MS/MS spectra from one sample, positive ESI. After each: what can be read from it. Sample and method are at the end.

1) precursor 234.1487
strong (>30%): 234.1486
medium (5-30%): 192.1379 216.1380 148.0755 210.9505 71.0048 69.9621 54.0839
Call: The ion is C14H20NO2+. RT 225 s.
Peak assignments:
  148.0755 C9H10NO+
  192.1379 C12H18NO+
  216.1380 C14H18NO+
  234.1486 C14H20NO2+ (precursor)

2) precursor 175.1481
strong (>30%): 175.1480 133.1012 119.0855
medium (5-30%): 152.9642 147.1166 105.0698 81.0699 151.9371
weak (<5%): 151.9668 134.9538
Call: The ion is C13H19+. RT 227 s.
Peak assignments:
  81.0699 C6H9+
  105.0698 C8H9+
  119.0855 C9H11+
  133.1012 C10H13+
  147.1166 C11H15+
  175.1480 C13H19+ (precursor)

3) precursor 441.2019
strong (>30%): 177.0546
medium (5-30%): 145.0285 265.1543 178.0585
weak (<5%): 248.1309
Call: Formula C24H28N2O6, ion [M+H]+. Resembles Diferuloyl putrescine (COc1cc(C=CC(=O)NCCCCNC(=O)C=Cc2ccc(O)c(OC)c2)ccc1O) but not peak for peak; possibly an isomer. Class: Phenols. RT 228 s.
Peak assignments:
  145.0285 C9H5O2+
  177.0546 C10H9O3+
  265.1543 C14H21N2O3+

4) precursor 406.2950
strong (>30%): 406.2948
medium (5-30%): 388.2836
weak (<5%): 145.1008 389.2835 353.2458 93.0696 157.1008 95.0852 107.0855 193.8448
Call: The ion is C24H40NO4+. Likely class: Steroids and steroid derivatives. RT 233 s.
Peak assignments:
  93.0696 C7H9+
  95.0852 C7H11+
  107.0855 C8H11+
  145.1008 C11H13+
  157.1008 C12H13+
  388.2836 C24H38NO3+
  406.2948 C24H40NO4+ (precursor)
Chance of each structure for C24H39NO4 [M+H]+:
  CC(CCC(=O)O)C1CCC2C3NC(=O)CC4CC(O)CCC4(C)C3CCC12C: 14%
  CC(CCC(=O)O)C1CCC2C3C(=NO)CC4CC(O)CCC4(C)C3CCC12C: 4%
  CC(CCC(=O)O)C1CCC2C3CCC4CC(O)CCC4(C)C3CC(=O)NC12C: 4%
  none of these: 78%

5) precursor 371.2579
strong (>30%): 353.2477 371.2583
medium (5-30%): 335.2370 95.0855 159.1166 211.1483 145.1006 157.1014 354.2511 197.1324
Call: The ion is C24H35O3+. Likely class: Steroids and steroid derivatives. RT 237 s.
Peak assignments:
  95.0855 C7H11+
  145.1006 C11H13+
  157.1014 C12H13+
  159.1166 C12H15+
  197.1324 C15H17+
  211.1483 C16H19+
  335.2370 C24H31O+
  353.2477 C24H33O2+
  371.2583 C24H35O3+ (precursor)

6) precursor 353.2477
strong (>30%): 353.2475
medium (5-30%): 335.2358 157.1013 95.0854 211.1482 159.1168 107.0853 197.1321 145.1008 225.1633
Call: The ion is C24H33O2+. Likely class: Steroids and steroid derivatives. May be an in-source fragment. Co-elutes with scan 5, which gives this ion as a fragment: possibly formed in the source. RT 237 s.
Peak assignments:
  95.0854 C7H11+
  107.0853 C8H11+
  145.1008 C11H13+
  157.1013 C12H13+
  159.1168 C12H15+
  197.1321 C15H17+
  211.1482 C16H19+
  225.1633 C17H21+
  335.2358 C24H31O+
  353.2475 C24H33O2+ (precursor)

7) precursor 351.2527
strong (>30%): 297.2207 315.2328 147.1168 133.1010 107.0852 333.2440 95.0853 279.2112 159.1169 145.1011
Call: C21H35O4+; most likely C21H34O4 as [M+H]+. No structure assigned. Likely class: Steroids and steroid derivatives. RT 238 s.
Peak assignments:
  95.0853 C7H11+
  107.0852 C8H11+
  133.1010 C10H13+
  145.1011 C11H13+
  147.1168 C11H15+
  159.1169 C12H15+
  279.2112 C21H27+
  297.2207 C21H29O+
  315.2328 C21H31O2+
Chance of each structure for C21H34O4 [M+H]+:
  3alpha,20alpha,21-Trihydroxy-5beta-pregnane-11-one, CC12CC(=O)C3C(CCC4CC(O)CCC43C)C1CCC2C(O)CO: 30%
  Pregnanetriolone, CC(O)C1(O)CCC2C3CCC4CC(O)CCC4(C)C3C(=O)CC21C: 7%
  none of these: 63%

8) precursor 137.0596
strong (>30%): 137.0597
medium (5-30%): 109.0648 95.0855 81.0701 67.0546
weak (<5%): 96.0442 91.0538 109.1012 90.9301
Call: The ion is C8H9O2+. RT 246 s.
Peak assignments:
  67.0546 C5H7+
  81.0701 C6H9+
  91.0538 C7H7+
  109.0648 C7H9O+
  137.0597 C8H9O2+ (precursor)

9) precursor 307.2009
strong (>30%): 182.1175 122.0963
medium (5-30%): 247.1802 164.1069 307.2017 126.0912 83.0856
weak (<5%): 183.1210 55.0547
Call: Best ion formula, uncertain: C17H27N2O3+. RT 247 s.
Peak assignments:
  83.0856 C6H11+
  122.0963 C8H12N+
  126.0912 C7H12NO+
  164.1069 C10H14NO+
  182.1175 C10H16NO2+
  247.1802 C15H23N2O+
  307.2017 C17H27N2O3+ (precursor)

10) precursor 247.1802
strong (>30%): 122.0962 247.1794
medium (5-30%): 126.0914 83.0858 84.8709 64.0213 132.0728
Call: The ion is C15H23N2O+. RT 247 s.
Peak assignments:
  83.0858 C6H11+
  122.0962 C8H12N+
  126.0914 C7H12NO+
  247.1794 C15H23N2O+ (precursor)

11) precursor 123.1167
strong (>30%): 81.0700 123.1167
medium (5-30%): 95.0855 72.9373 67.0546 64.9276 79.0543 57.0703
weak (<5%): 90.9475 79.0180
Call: The ion is C9H15+. RT 248 s.
Peak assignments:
  57.0703 C4H9+
  67.0546 C5H7+
  79.0543 C6H7+
  81.0700 C6H9+
  95.0855 C7H11+
  123.1167 C9H15+ (precursor)

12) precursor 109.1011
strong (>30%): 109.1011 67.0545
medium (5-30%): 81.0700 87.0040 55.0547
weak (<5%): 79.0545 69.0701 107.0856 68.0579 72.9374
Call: The ion is C8H13+. RT 248 s.
Peak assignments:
  55.0547 C4H7+
  67.0545 C5H7+
  69.0701 C5H9+
  79.0545 C6H7+
  81.0700 C6H9+
  109.1011 C8H13+ (precursor)

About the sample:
Species: Rattus
Mass spectrometer: Q Exactive
Preparation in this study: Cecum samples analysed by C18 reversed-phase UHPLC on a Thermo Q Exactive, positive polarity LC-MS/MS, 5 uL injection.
Material: cecum
Method: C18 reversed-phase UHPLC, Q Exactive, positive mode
Data set: SEED - Rat Cecum
